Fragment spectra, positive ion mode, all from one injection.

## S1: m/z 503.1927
149.0594(100) = C9H9O2+;105.0332(18) = C7H5O+;150.0627(12);193.0845(4) = C11H13O3+;282.0839(3);99.0438(3);106.0368(2);337.1256(2);285.0679(1);475.1100(1);197.0108(1);267.0507(1)
Result: Ion C26H31O10+, likely [M+H]+ of C26H30O10; structure open. Likely class: Benzene and substituted derivatives. Confidence 0.97. RT = 6.1 min.
Candidates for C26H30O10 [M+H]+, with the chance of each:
  O=C(CCC(=O)OCCOCCOC(=O)c1ccccc1)OCCOCCOC(=O)c1ccccc1 (in silico) 0.22
  not listed 0.78

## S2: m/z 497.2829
497.2823(100) = precursor;441.2186(13) = C18H30FN8O2S+;395.2115(5) = C17H28FN8S+;367.1440(4) = C14H20FN8OS+;303.1912(4);442.2235(2);367.2163(2) = C18H31N4O2S+;123.0443(2) = C7H7O2+;385.1536(2) = C14H22FN8O2S+;423.2085(2) = C18H28FN8OS+;295.1586(1);293.1414(1);253.1076(1);121.0658(1) = C5H10FO2+
Result: Formula only (level 4): ion C22H38FN8O2S+; adduct uncertain. RT = 7.6 min

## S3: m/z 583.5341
265.2541(100) = C18H33O+;247.2436(60);283.2646(29) = C18H35O2+;135.1175(26) = C10H15+;266.2573(24);149.1328(22) = C11H17+;153.1277(20) = C10H17O+;163.1482(16) = C12H19+;109.1022(14);177.1651(14);181.1608(13);248.2460(13);167.1438(13) = C11H19O+;121.1021(13) = C9H13+
Result: Ion C36H71O5+, likely [M+H]+ of C36H70O5; structure open. Likely class: Fatty Acyls. Confidence 0.91. RT = 10.4 min.
Candidates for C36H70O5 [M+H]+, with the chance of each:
  12-(12-hydroxyoctadecanoyloxy)octadecanoic acid, CCCCCCC(O)CCCCCCCCCCC(=O)OC(CCCCCC)CCCCCCCCCCC(=O)O 0.16
  12-(7-hydroxyoctadecanoyloxy)octadecanoic acid, CCCCCCCCCCCC(O)CCCCCC(=O)OC(CCCCCC)CCCCCCCCCCC(=O)O 0.05
  8-hydroxyoctadecanoyl 8-hydroxyoctadecanoate, CCCCCCCCCCC(O)CCCCCCC(=O)OC(=O)CCCCCCC(O)CCCCCCCCCC 0.03
  not listed 0.76

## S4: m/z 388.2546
133.0862(100) = C6H13O3+ (*CCOCCOCCO);89.0598(94) = C4H9O2+ (*CCOCCO);177.1117(27) = C8H17O4+ (*CCOCCOCCOCCO);371.2278(9) = C16H35O9+;90.0620(8);87.0454(8);134.0895(7);107.0709(6) = C4H11O3+ (*OCCOCCO);151.0428(5)
Result: C16H34O9, seen as [M+NH4]+; assigned to Octaethylene glycol, OCCOCCOCCOCCOCCOCCOCCOCCO. Likely class: Organooxygen compounds. Confidence 0.90. RT = 2.8 min.
Candidates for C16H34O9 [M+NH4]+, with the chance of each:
  Octaethylene glycol, OCCOCCOCCOCCOCCOCCOCCOCCO 0.90
  not listed 0.10

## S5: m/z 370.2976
85.0291(100) = C4H5O2+;370.2971(46) = precursor;144.1025(16) = C7H14NO2+;311.2248(10);191.1801(7) = C14H23+;121.1013(6) = C9H13+;135.1174(5) = C10H15+;209.1913(4);109.1016(4) = C8H13+;312.2268(3);86.0331(3);95.0872(3);107.0864(3);268.2636(3)
Result: The ion is C21H40NO4+. Likely class: Fatty Acyls. Confidence 0.97. RT = 5.7 min

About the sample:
Species: Homo sapiens
Mass spectrometer: maXis
Material: infant stool
Clinical group: preterm infant
Method: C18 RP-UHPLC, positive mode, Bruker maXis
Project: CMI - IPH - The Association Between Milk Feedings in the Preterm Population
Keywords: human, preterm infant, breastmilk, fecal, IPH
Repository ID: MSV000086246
